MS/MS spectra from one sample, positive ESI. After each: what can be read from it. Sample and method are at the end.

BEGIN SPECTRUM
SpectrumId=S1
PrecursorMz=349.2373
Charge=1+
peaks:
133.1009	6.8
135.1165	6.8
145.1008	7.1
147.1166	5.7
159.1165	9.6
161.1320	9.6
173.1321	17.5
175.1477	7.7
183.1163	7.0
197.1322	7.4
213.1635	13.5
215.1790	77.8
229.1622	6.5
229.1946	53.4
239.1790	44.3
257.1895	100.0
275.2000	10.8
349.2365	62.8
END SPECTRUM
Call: Composition C21H33O4+; not identified further. Confidence 1.00. Elutes at 491 s.
Assigned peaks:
- 133.1009 C10H13+
- 135.1165 C10H15+
- 145.1008 C11H13+
- 147.1166 C11H15+
- 159.1165 C12H15+
- 161.1320 C12H17+
- 173.1321 C13H17+
- 175.1477 C13H19+
- 183.1163 C14H15+
- 213.1635 C16H21+
- 215.1790 C16H23+
- 229.1946 C17H25+
- 239.1790 C18H23+
- 257.1895 C18H25O+
- 275.2000 C18H27O2+
- 349.2365 C21H33O4+ (precursor)

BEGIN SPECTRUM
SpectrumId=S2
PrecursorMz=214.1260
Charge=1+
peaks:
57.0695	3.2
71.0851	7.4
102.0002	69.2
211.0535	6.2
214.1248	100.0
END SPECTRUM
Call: [M+H]+ of C11H19NOS: Octhilinone, CCCCCCCCn1sccc1=O. Confidence 0.97. Elutes at 499 s.
Assigned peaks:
- 57.0695 C4H9+ (*CCCC)
- 71.0851 C5H11+ (*CCCCC)
- 102.0002 C3H4NOS+
- 214.1248 C11H20NOS+ (precursor)
Structure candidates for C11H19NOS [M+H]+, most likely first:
- Octhilinone, CCCCCCCCn1sccc1=O, p=0.97
- none of these, p=0.03

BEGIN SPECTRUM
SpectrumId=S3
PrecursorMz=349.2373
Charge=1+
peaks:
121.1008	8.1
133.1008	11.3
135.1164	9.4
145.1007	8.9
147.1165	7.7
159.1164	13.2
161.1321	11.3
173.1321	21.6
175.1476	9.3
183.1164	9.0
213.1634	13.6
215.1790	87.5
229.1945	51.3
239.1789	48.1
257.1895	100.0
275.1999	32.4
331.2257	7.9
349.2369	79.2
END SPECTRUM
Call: Composition C21H33O4+; not identified further. Confidence 1.00. Elutes at 516 s.
Assigned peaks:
- 121.1008 C9H13+
- 133.1008 C10H13+
- 135.1164 C10H15+
- 145.1007 C11H13+
- 147.1165 C11H15+
- 159.1164 C12H15+
- 161.1321 C12H17+
- 173.1321 C13H17+
- 175.1476 C13H19+
- 183.1164 C14H15+
- 213.1634 C16H21+
- 215.1790 C16H23+
- 229.1945 C17H25+
- 239.1789 C18H23+
- 257.1895 C18H25O+
- 275.1999 C18H27O2+
- 331.2257 C21H31O3+
- 349.2369 C21H33O4+ (precursor)

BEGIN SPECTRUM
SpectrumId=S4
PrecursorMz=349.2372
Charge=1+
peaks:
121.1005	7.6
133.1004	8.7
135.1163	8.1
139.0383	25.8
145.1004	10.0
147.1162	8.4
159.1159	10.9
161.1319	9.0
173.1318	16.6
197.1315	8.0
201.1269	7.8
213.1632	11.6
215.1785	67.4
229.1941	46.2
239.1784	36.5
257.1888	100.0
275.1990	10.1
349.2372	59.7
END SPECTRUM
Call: Composition C21H33O4+; not identified further. Confidence 1.00. Elutes at 523 s.
Assigned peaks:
- 121.1005 C9H13+
- 133.1004 C10H13+
- 135.1163 C10H15+
- 139.0383 C7H7O3+
- 145.1004 C11H13+
- 147.1162 C11H15+
- 159.1159 C12H15+
- 161.1319 C12H17+
- 173.1318 C13H17+
- 201.1269 C14H17O+
- 213.1632 C16H21+
- 215.1785 C16H23+
- 229.1941 C17H25+
- 239.1784 C18H23+
- 257.1888 C18H25O+
- 275.1990 C18H27O2+
- 349.2372 C21H33O4+ (precursor)

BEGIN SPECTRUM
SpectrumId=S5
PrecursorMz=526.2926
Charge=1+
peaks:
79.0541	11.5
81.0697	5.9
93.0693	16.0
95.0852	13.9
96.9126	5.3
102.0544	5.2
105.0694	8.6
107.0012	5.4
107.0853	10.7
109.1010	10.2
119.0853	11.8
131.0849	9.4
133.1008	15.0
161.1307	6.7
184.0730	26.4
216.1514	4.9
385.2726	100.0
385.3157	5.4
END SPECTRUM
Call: Formula only (level 4): ion C27H45NO7P+; adduct uncertain. Elutes at 537 s.
Assigned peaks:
- 79.0541 C6H7+
- 81.0697 C6H9+
- 93.0693 C7H9+
- 95.0852 C7H11+
- 102.0544 C4H8NO2+
- 105.0694 C8H9+
- 107.0853 C8H11+
- 109.1010 C8H13+
- 119.0853 C9H11+
- 131.0849 C10H11+
- 133.1008 C10H13+
- 161.1307 C12H17+
- 184.0730 C5H15NO4P+
- 385.2726 C25H37O3+

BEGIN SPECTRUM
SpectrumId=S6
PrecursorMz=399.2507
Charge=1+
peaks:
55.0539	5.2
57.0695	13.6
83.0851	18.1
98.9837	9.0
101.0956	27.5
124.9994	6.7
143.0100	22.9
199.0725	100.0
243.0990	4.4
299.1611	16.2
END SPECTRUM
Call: Level 2: Tri(butoxyethyl)phosphate | C18H39O7P | [M+H]+ | CCCCOCCOP(=O)(OCCOCCCC)OCCOCCCC. Elutes at 575 s.
Assigned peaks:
- 57.0695 C4H9+
- 83.0851 C6H11+
- 98.9837 H4O4P+
- 101.0956 C6H13O+
- 124.9994 C2H6O4P+
- 143.0100 C2H8O5P+
- 199.0725 C6H16O5P+
- 243.0990 C8H20O6P+
- 299.1611 C12H28O6P+

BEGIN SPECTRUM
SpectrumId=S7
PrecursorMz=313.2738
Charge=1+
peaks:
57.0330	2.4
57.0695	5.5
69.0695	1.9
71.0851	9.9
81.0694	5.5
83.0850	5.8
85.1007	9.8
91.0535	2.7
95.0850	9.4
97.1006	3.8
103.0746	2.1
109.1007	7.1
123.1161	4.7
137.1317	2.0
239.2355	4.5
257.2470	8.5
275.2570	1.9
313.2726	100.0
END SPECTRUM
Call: Composition C19H37O3+; not identified further. Class: Glycerolipids. Confidence 1.00. Elutes at 579 s.
Assigned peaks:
- 57.0330 C3H5O+
- 57.0695 C4H9+
- 69.0695 C5H9+
- 71.0851 C5H11+
- 81.0694 C6H9+
- 83.0850 C6H11+
- 85.1007 C6H13+
- 91.0535 C7H7+
- 95.0850 C7H11+
- 97.1006 C7H13+
- 103.0746 C5H11O2+
- 109.1007 C8H13+
- 123.1161 C9H15+
- 137.1317 C10H17+
- 239.2355 C16H31O+
- 257.2470 C16H33O2+
- 275.2570 C16H35O3+
- 313.2726 C19H37O3+ (precursor)

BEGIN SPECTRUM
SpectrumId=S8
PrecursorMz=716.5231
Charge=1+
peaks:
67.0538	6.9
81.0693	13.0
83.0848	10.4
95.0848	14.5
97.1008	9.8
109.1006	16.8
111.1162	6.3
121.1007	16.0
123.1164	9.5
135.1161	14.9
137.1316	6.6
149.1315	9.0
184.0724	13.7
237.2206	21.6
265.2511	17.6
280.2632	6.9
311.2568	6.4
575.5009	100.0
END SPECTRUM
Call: Composition C39H75NO8P+; not identified further. Class: Glycerophospholipids. Confidence 1.00. Elutes at 612 s.
Assigned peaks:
- 67.0538 C5H7+
- 81.0693 C6H9+
- 83.0848 C6H11+
- 95.0848 C7H11+
- 97.1008 C7H13+
- 109.1006 C8H13+
- 111.1162 C8H15+
- 121.1007 C9H13+
- 123.1164 C9H15+
- 135.1161 C10H15+
- 137.1316 C10H17+
- 149.1315 C11H17+
- 184.0724 C5H15NO4P+
- 237.2206 C16H29O+
- 265.2511 C18H33O+
- 280.2632 C18H34NO+
- 311.2568 C19H35O3+
- 575.5009 C37H67O4+

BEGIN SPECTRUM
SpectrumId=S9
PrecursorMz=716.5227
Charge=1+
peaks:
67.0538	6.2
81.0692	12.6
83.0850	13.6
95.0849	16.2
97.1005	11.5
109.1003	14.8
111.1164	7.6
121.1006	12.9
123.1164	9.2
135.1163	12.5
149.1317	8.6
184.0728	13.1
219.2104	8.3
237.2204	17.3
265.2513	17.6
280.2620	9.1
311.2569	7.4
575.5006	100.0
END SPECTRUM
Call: Composition C39H75NO8P+; not identified further. Class: Glycerophospholipids. Confidence 1.00. Elutes at 615 s.
Assigned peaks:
- 67.0538 C5H7+
- 81.0692 C6H9+
- 83.0850 C6H11+
- 95.0849 C7H11+
- 97.1005 C7H13+
- 109.1003 C8H13+
- 111.1164 C8H15+
- 121.1006 C9H13+
- 123.1164 C9H15+
- 135.1163 C10H15+
- 149.1317 C11H17+
- 184.0728 C5H15NO4P+
- 219.2104 C16H27+
- 237.2204 C16H29O+
- 265.2513 C18H33O+
- 280.2620 C18H34NO+
- 311.2569 C19H35O3+
- 575.5006 C37H67O4+

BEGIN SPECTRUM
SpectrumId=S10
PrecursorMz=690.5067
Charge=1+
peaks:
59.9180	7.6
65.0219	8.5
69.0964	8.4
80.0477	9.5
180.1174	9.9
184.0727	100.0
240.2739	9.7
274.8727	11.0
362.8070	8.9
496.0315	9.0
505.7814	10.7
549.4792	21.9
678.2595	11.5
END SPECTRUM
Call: PC 29:1, C37H72NO8P, [M+H]+; phosphatidylcholine by its class-specific fragments. Only the total of carbons and double bonds is known. Elutes at 629 s.
Assigned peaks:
- 184.0727 C5H15NO4P+

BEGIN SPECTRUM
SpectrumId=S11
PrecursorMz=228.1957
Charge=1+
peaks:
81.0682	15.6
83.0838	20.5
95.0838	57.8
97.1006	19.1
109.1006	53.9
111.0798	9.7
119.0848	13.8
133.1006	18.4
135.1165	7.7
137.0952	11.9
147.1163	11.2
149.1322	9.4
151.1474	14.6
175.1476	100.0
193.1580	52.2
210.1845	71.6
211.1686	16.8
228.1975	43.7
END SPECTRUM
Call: Composition C13H26NO2+; not identified further. Class: Fatty Acyls. Confidence 1.00. Elutes at 644 s.
Assigned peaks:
- 97.1006 C7H13+
- 109.1006 C8H13+
- 111.0798 C7H11O+
- 119.0848 C9H11+
- 133.1006 C10H13+
- 135.1165 C10H15+
- 147.1163 C11H15+
- 149.1322 C11H17+
- 151.1474 C11H19+
- 175.1476 C13H19+
- 193.1580 C13H21O+
- 210.1845 C13H24NO+
- 211.1686 C13H23O2+

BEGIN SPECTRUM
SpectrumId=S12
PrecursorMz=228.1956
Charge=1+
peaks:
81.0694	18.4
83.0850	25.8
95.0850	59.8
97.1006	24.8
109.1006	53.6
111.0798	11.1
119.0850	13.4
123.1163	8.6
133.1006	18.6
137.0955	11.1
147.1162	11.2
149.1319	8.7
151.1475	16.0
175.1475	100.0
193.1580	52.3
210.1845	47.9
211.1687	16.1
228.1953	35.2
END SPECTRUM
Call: Composition C13H26NO2+; not identified further. Class: Fatty Acyls. Confidence 1.00. Elutes at 646 s.
Assigned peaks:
- 81.0694 C6H9+
- 83.0850 C6H11+
- 95.0850 C7H11+
- 97.1006 C7H13+
- 109.1006 C8H13+
- 111.0798 C7H11O+
- 119.0850 C9H11+
- 123.1163 C9H15+
- 133.1006 C10H13+
- 147.1162 C11H15+
- 149.1319 C11H17+
- 151.1475 C11H19+
- 175.1475 C13H19+
- 193.1580 C13H21O+
- 210.1845 C13H24NO+
- 211.1687 C13H23O2+
- 228.1953 C13H26NO2+ (precursor)

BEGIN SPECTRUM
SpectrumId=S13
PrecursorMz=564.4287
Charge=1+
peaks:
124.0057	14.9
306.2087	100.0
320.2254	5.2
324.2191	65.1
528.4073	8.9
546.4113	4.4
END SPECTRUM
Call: C30H62NO6S+; most likely C30H61NO6S as [M+H]+. No structure assigned. Confidence 0.99. Elutes at 670 s.
Assigned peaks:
- 124.0057 C2H6NO3S+
- 306.2087 C15H32NO3S+
- 324.2191 C15H34NO4S+
- 528.4073 C30H58NO4S+
Structure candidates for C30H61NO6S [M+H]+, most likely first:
- CCCCCCCCCCCCCC(O)C(=O)NC(CS(=O)(=O)O)C(O)CCCCCCCCCCCC, p=0.13
- none of these, p=0.87

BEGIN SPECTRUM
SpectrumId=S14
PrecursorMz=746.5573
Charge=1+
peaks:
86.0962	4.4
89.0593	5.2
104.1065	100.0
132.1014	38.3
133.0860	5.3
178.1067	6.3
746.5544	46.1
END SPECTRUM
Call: C44H76NO8+; most likely C44H75NO8 as [M+H]+. No structure assigned. Class: Glycerolipids. Confidence 0.97. Elutes at 671 s.
Assigned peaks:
- 86.0962 C5H12N+
- 104.1065 C5H14NO+
- 132.1014 C6H14NO2+
- 178.1067 C7H16NO4+
- 746.5544 C44H76NO8+ (precursor)

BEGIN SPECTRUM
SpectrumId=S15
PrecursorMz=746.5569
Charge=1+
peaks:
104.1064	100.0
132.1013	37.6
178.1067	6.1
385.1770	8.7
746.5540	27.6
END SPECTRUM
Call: C44H76NO8+; most likely C44H75NO8 as [M+H]+. No structure assigned. Class: Glycerolipids. Confidence 1.00. Elutes at 686 s.
Assigned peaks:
- 104.1064 C5H14NO+
- 132.1013 C6H14NO2+
- 178.1067 C7H16NO4+
- 385.1770 C26H25O3+
- 746.5540 C44H76NO8+ (precursor)

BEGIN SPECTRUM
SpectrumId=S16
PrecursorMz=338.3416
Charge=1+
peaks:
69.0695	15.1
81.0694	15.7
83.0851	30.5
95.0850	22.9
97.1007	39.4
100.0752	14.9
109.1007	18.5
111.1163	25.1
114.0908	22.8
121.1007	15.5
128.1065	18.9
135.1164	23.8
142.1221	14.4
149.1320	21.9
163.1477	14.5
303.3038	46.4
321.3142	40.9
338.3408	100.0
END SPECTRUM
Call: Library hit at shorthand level: FA 22:1 amide | C22H43NO | [M+H]+. Elutes at 690 s.
Assigned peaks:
- 69.0695 C5H9+
- 81.0694 C6H9+
- 83.0851 C6H11+
- 95.0850 C7H11+
- 97.1007 C7H13+
- 100.0752 C5H10NO+
- 109.1007 C8H13+
- 111.1163 C8H15+
- 114.0908 C6H12NO+
- 121.1007 C9H13+
- 128.1065 C7H14NO+
- 135.1164 C10H15+
- 142.1221 C8H16NO+
- 149.1320 C11H17+
- 163.1477 C12H19+
- 303.3038 C22H39+
- 321.3142 C22H41O+
- 338.3408 C22H44NO+ (precursor)

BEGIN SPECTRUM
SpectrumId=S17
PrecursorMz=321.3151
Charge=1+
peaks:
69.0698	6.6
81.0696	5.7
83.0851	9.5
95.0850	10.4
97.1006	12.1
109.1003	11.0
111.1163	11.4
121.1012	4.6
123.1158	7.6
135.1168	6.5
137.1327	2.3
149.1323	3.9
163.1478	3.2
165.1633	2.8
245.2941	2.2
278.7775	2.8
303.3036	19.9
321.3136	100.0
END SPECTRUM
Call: Composition C22H41O+; not identified further. Class: Fatty Acyls. Confidence 1.00. Elutes at 693 s.
Assigned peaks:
- 69.0698 C5H9+
- 81.0696 C6H9+
- 83.0851 C6H11+
- 95.0850 C7H11+
- 97.1006 C7H13+
- 109.1003 C8H13+
- 111.1163 C8H15+
- 121.1012 C9H13+
- 123.1158 C9H15+
- 135.1168 C10H15+
- 137.1327 C10H17+
- 149.1323 C11H17+
- 163.1478 C12H19+
- 165.1633 C12H21+
- 303.3036 C22H39+
- 321.3136 C22H41O+ (precursor)

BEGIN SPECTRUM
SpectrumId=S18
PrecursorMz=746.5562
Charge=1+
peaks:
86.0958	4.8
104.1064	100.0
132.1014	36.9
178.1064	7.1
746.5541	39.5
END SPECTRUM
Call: C44H76NO8+; most likely C44H75NO8 as [M+H]+. No structure assigned. Class: Glycerolipids. Confidence 0.99. Elutes at 697 s.
Assigned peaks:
- 86.0958 C5H12N+
- 104.1064 C5H14NO+
- 132.1014 C6H14NO2+
- 178.1064 C7H16NO4+
- 746.5541 C44H76NO8+ (precursor)

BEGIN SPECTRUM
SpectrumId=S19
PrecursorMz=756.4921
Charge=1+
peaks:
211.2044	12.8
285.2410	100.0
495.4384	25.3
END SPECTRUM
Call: SQDG 14:0_14:0, C37H70O12S, [M+NH4]+; sulfoquinovosyldiacylglycerol by its class-specific fragments. Elutes at 718 s.
Assigned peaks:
- 211.2044 C14H27O+
- 285.2410 C17H33O3+
- 495.4384 C31H59O4+

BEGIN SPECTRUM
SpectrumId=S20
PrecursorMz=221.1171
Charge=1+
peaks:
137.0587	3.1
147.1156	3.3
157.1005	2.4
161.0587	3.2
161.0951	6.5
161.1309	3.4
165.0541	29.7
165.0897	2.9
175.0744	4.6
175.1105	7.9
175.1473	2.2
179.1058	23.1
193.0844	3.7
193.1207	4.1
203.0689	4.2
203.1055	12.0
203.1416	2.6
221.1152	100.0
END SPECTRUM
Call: Composition C13H17O3+; not identified further. Confidence 1.00. Elutes at 861 s.
Assigned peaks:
- 137.0587 C8H9O2+
- 147.1156 C11H15+
- 157.1005 C12H13+
- 161.0587 C10H9O2+
- 161.0951 C11H13O+
- 165.0541 C9H9O3+
- 165.0897 C10H13O2+
- 175.0744 C11H11O2+
- 175.1105 C12H15O+
- 179.1058 C11H15O2+
- 193.0844 C11H13O3+
- 193.1207 C12H17O2+
- 203.1055 C13H15O2+
- 221.1152 C13H17O3+ (precursor)

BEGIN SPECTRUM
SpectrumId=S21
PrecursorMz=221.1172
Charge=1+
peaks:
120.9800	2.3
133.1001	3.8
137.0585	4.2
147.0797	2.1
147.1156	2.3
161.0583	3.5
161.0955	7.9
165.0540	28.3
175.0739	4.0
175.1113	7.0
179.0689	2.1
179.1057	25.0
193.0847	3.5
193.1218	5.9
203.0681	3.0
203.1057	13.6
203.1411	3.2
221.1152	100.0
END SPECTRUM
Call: Composition C13H17O3+; not identified further. Confidence 1.00. Elutes at 868 s.
Assigned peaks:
- 133.1001 C10H13+
- 137.0585 C8H9O2+
- 147.0797 C10H11O+
- 147.1156 C11H15+
- 161.0583 C10H9O2+
- 161.0955 C11H13O+
- 165.0540 C9H9O3+
- 175.0739 C11H11O2+
- 175.1113 C12H15O+
- 179.0689 C10H11O3+
- 179.1057 C11H15O2+
- 193.0847 C11H13O3+
- 193.1218 C12H17O2+
- 203.1057 C13H15O2+
- 221.1152 C13H17O3+ (precursor)

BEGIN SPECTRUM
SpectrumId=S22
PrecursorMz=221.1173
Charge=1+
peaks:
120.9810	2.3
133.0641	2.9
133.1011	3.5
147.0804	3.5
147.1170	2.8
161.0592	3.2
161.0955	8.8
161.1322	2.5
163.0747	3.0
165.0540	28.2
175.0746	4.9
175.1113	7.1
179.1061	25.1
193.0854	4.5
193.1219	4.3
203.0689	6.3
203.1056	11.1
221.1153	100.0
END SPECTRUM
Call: Composition C13H17O3+; not identified further. Confidence 1.00. Elutes at 871 s.
Assigned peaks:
- 133.0641 C9H9O+
- 133.1011 C10H13+
- 147.0804 C10H11O+
- 147.1170 C11H15+
- 161.0592 C10H9O2+
- 161.0955 C11H13O+
- 163.0747 C10H11O2+
- 165.0540 C9H9O3+
- 175.0746 C11H11O2+
- 175.1113 C12H15O+
- 179.1061 C11H15O2+
- 193.0854 C11H13O3+
- 193.1219 C12H17O2+
- 203.1056 C13H15O2+
- 221.1153 C13H17O3+ (precursor)

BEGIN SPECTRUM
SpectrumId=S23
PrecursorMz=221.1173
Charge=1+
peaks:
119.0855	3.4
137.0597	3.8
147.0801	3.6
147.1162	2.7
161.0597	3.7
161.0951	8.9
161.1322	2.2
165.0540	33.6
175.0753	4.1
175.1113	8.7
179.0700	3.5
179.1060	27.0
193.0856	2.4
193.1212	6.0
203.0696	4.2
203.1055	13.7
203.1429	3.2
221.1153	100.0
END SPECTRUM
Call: Composition C13H17O3+; not identified further. Confidence 1.00. Elutes at 884 s.
Assigned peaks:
- 119.0855 C9H11+
- 137.0597 C8H9O2+
- 147.0801 C10H11O+
- 147.1162 C11H15+
- 161.0597 C10H9O2+
- 161.0951 C11H13O+
- 165.0540 C9H9O3+
- 175.0753 C11H11O2+
- 175.1113 C12H15O+
- 179.0700 C10H11O3+
- 179.1060 C11H15O2+
- 193.0856 C11H13O3+
- 193.1212 C12H17O2+
- 203.1055 C13H15O2+
- 221.1153 C13H17O3+ (precursor)

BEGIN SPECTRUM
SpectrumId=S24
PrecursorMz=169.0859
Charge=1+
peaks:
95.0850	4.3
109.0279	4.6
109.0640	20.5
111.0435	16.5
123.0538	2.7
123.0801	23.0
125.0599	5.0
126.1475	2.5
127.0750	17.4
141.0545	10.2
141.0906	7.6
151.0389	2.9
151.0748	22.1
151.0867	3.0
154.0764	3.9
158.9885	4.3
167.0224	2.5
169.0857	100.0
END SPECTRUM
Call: C9H13O3+; most likely C9H12O3 as [M+H]+. No structure assigned. Confidence 0.82. Elutes at 886 s.
Assigned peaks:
- 95.0850 C7H11+
- 109.0279 C6H5O2+
- 109.0640 C7H9O+
- 111.0435 C6H7O2+
- 123.0801 C8H11O+
- 125.0599 C7H9O2+
- 127.0750 C7H11O2+
- 141.0545 C7H9O3+
- 141.0906 C8H13O2+
- 151.0748 C9H11O2+
- 169.0857 C9H13O3+ (precursor)
Structure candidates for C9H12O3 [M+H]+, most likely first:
- 3-methyl-2-(3-oxobutyl)-2H-furan-5-one, CC(=O)CCC1OC(=O)C=C1C, p=0.11
- 3,5-dimethyl-5-(2-oxopropyl)furan-2-one, CC(=O)CC1(C)C=C(C)C(=O)O1, p=0.04
- 8-oxaspiro[4.5]decane-7,9-dione, O=C1CC2(CCCC2)CC(=O)O1, p=0.03
- none of these, p=0.82

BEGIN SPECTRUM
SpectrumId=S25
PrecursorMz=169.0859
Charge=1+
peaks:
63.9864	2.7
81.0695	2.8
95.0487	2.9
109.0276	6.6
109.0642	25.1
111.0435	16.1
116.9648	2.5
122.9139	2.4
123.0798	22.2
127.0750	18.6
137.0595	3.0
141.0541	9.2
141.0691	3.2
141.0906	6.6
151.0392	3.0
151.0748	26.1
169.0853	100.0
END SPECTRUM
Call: C9H13O3+; most likely C9H12O3 as [M+H]+. No structure assigned. Confidence 0.84. Elutes at 890 s.
Assigned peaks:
- 81.0695 C6H9+
- 95.0487 C6H7O+
- 109.0276 C6H5O2+
- 109.0642 C7H9O+
- 111.0435 C6H7O2+
- 123.0798 C8H11O+
- 127.0750 C7H11O2+
- 137.0595 C8H9O2+
- 141.0541 C7H9O3+
- 141.0906 C8H13O2+
- 151.0748 C9H11O2+
- 169.0853 C9H13O3+ (precursor)
Structure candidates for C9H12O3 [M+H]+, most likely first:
- 3-methyl-2-(3-oxobutyl)-2H-furan-5-one, CC(=O)CCC1OC(=O)C=C1C, p=0.11
- 3,5-dimethyl-5-(2-oxopropyl)furan-2-one, CC(=O)CC1(C)C=C(C)C(=O)O1, p=0.04
- 8-oxaspiro[4.5]decane-7,9-dione, O=C1CC2(CCCC2)CC(=O)O1, p=0.03
- none of these, p=0.82

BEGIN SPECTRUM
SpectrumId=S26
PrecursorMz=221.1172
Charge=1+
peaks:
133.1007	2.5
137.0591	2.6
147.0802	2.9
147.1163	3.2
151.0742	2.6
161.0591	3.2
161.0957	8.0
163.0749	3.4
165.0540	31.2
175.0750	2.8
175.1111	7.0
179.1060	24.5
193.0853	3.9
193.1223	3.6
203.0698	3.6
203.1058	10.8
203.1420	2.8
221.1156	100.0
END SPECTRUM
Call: Composition C13H17O3+; not identified further. Confidence 1.00. Elutes at 895 s.
Assigned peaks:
- 133.1007 C10H13+
- 137.0591 C8H9O2+
- 147.0802 C10H11O+
- 147.1163 C11H15+
- 151.0742 C9H11O2+
- 161.0591 C10H9O2+
- 161.0957 C11H13O+
- 163.0749 C10H11O2+
- 165.0540 C9H9O3+
- 175.0750 C11H11O2+
- 175.1111 C12H15O+
- 179.1060 C11H15O2+
- 193.0853 C11H13O3+
- 193.1223 C12H17O2+
- 203.1058 C13H15O2+
- 221.1156 C13H17O3+ (precursor)

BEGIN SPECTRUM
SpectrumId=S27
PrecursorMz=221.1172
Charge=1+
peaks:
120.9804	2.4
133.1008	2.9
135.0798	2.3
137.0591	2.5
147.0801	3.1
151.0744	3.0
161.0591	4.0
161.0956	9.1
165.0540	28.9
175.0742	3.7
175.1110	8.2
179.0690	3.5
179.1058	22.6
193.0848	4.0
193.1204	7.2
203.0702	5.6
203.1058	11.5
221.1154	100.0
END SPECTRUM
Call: Composition C13H17O3+; not identified further. Confidence 1.00. Elutes at 897 s.
Assigned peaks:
- 133.1008 C10H13+
- 135.0798 C9H11O+
- 137.0591 C8H9O2+
- 147.0801 C10H11O+
- 151.0744 C9H11O2+
- 161.0591 C10H9O2+
- 161.0956 C11H13O+
- 165.0540 C9H9O3+
- 175.0742 C11H11O2+
- 175.1110 C12H15O+
- 179.0690 C10H11O3+
- 179.1058 C11H15O2+
- 193.0848 C11H13O3+
- 203.1058 C13H15O2+
- 221.1154 C13H17O3+ (precursor)

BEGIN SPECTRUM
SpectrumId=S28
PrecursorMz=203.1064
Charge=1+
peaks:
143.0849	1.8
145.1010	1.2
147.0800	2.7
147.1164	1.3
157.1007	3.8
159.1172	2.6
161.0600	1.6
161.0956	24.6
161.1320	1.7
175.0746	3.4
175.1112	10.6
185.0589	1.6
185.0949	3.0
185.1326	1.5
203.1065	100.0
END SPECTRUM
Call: Composition C13H15O2+; not identified further. Confidence 1.00. Elutes at 901 s.
Assigned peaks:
- 143.0849 C11H11+
- 145.1010 C11H13+
- 147.0800 C10H11O+
- 147.1164 C11H15+
- 157.1007 C12H13+
- 161.0956 C11H13O+
- 175.0746 C11H11O2+
- 175.1112 C12H15O+
- 185.0949 C13H13O+
- 203.1065 C13H15O2+ (precursor)

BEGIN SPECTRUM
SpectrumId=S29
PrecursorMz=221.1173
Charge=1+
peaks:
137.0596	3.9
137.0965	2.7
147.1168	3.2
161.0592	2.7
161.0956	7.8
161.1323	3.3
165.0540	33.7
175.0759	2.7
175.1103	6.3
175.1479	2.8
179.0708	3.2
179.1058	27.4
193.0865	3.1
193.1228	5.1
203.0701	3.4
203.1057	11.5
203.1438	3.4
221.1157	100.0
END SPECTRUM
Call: Composition C13H17O3+; not identified further. Confidence 1.00. Elutes at 908 s.
Assigned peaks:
- 137.0596 C8H9O2+
- 147.1168 C11H15+
- 161.0592 C10H9O2+
- 161.0956 C11H13O+
- 165.0540 C9H9O3+
- 175.1103 C12H15O+
- 179.1058 C11H15O2+
- 203.1057 C13H15O2+
- 221.1157 C13H17O3+ (precursor)

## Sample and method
Source given for the study: environmental samples
Instrument: LTQ Orbitrap Elite
Study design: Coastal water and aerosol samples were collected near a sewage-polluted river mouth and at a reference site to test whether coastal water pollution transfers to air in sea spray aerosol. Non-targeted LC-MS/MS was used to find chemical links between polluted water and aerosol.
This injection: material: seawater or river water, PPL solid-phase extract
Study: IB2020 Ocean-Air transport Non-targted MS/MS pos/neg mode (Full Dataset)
